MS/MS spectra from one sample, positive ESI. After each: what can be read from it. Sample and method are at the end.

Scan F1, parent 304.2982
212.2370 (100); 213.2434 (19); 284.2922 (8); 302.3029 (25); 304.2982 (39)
Ion formula C21H38N+; adduct and structure open. Class: Benzene and substituted derivatives. Confidence 0.92. Retention time: 5.9 min.

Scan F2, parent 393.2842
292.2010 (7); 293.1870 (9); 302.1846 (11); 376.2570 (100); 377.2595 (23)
Ion formula C21H37N4O3+; adduct and structure open. This ion alone may not settle the call. Confidence 0.90. Retention time: 5.2 min.

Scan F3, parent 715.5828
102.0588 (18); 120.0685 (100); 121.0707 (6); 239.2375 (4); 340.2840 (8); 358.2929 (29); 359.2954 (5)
Ion formula C40H79N2O8+; adduct and structure open. Class: Carboxylic acids and derivatives. Confidence 0.99. Retention time: 6.8 min.
Candidates for C20H39NO4 [2M+H]+, with the chance of each: Thr-C16:0, CCCCCCCCCCCCCCCC(=O)NC(C(=O)O)C(C)O: 0.25; none of these: 0.75

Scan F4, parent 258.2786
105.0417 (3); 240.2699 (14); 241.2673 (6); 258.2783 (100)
Ion formula C16H36NO+; adduct and structure open. Confidence 0.97. Retention time: 5.5 min.
Candidates for C16H35NO [M+H]+, with the chance of each: 16-aminohexadecan-1-ol, NCCCCCCCCCCCCCCCCO: 0.26; 1-aminohexadecan-2-ol, CCCCCCCCCCCCCCC(O)CN: 0.06; none of these: 0.68

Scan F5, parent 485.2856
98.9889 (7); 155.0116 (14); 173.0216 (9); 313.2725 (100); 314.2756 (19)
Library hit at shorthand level: LPG 16:0 | C22H45O9P | [M+H]+. Branching and the place of the chain on the backbone are not determined. (lysophosphatidylglycerol). Retention time: 6.1 min.

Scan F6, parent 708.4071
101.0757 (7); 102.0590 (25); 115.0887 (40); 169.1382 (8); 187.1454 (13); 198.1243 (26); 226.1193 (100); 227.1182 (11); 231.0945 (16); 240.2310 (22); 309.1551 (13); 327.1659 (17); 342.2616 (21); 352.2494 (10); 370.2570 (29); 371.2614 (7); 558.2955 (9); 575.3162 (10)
Unassigned. Retention time: 5.3 min.

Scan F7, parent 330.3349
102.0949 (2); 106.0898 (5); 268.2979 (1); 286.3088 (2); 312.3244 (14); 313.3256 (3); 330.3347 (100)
Ion formula C20H44NO2+; adduct and structure open. Class: Fatty Acyls. Confidence 1.00. Retention time: 6.1 min.

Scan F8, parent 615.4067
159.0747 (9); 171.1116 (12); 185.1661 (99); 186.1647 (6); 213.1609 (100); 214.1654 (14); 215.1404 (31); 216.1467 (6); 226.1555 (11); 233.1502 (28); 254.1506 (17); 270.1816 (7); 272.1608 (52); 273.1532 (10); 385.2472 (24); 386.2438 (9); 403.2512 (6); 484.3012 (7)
C29H55N6O8+; most likely C29H54N6O8 as [M+H]+. No structure assigned. Class: Carboxylic acids and derivatives. Confidence 0.96. Retention time: 3.5 min.

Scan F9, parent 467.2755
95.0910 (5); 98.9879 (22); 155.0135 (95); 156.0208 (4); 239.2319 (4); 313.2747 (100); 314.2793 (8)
Ion formula C22H44O8P+; adduct and structure open. Class: Glycerophospholipids. Confidence 0.95. Retention time: 6.1 min.

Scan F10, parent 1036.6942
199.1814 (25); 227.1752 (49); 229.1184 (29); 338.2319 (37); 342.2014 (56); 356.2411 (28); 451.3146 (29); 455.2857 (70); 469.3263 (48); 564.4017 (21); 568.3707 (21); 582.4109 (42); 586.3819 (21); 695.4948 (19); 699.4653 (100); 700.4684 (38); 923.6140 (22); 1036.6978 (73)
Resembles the [M+H]+ spectrum of Surfactin B (CC(C)CCCCCCCCC1CC(=O)NC(CCC(=O)O)C(=O)NC(CC(C)C)C(=O)NC(CC(C)C)C(=O)NC(C(C)C)C(=O)NC(CC(=O)O)C(=O)NC(CC(C)C)C(=O)NC(CC(C)C)C(=O)O1, m/z 1022.6748); the precursor differs by +CH2. (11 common, 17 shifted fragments) Formula C53H93N7O13, [M+H]+. The formula is firmer than the structure. Retention time: 7.7 min.

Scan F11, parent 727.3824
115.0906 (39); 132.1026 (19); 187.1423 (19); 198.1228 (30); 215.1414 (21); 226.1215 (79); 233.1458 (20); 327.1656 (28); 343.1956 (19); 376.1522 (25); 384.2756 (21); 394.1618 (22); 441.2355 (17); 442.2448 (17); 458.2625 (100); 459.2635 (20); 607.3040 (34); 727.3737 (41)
Ion C38H48FN10O4+; neutral C38H47FN10O4, RDBE 20; structure open. Retention time: 5.3 min.

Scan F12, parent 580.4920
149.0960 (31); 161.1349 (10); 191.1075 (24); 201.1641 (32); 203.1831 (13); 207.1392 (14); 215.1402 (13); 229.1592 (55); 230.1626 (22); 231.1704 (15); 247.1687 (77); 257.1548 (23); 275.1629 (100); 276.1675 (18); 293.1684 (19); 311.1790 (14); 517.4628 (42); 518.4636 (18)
C35H66NO5+; most likely C35H62O5 as [M+NH4]+. No structure assigned. Confidence 0.94. Retention time: 9.8 min.

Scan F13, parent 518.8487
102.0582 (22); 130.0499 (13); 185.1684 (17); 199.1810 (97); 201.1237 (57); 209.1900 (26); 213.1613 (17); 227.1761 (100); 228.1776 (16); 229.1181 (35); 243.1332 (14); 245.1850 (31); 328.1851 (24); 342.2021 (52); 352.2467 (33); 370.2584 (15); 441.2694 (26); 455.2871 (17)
No confident match or formula. Retention time: 7.8 min.

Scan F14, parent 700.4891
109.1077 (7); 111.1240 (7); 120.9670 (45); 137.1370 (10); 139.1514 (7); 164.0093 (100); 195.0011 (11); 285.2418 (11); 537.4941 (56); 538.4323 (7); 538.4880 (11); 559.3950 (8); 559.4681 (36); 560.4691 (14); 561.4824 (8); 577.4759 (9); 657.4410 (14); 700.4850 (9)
C36H72NNaO8P+; most likely C36H72NO8P as [M+Na]+. No structure assigned. Class: Glycerophospholipids. Confidence 0.91. Retention time: 8.5 min.

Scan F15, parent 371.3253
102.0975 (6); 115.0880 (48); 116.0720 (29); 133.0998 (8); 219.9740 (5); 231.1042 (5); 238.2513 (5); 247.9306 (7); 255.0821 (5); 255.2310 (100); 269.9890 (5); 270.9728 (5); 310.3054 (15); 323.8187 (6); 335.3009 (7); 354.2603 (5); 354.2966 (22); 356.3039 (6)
Ion formula C21H43N2O3+; adduct and structure open. Confidence 0.93. Retention time: 5.7 min.

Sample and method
Organism or sample type: Bacillus subtilis
Mass spectrometer: maXis
Sample: strain: EA-CB0015; genotype: morphotype ML
Title: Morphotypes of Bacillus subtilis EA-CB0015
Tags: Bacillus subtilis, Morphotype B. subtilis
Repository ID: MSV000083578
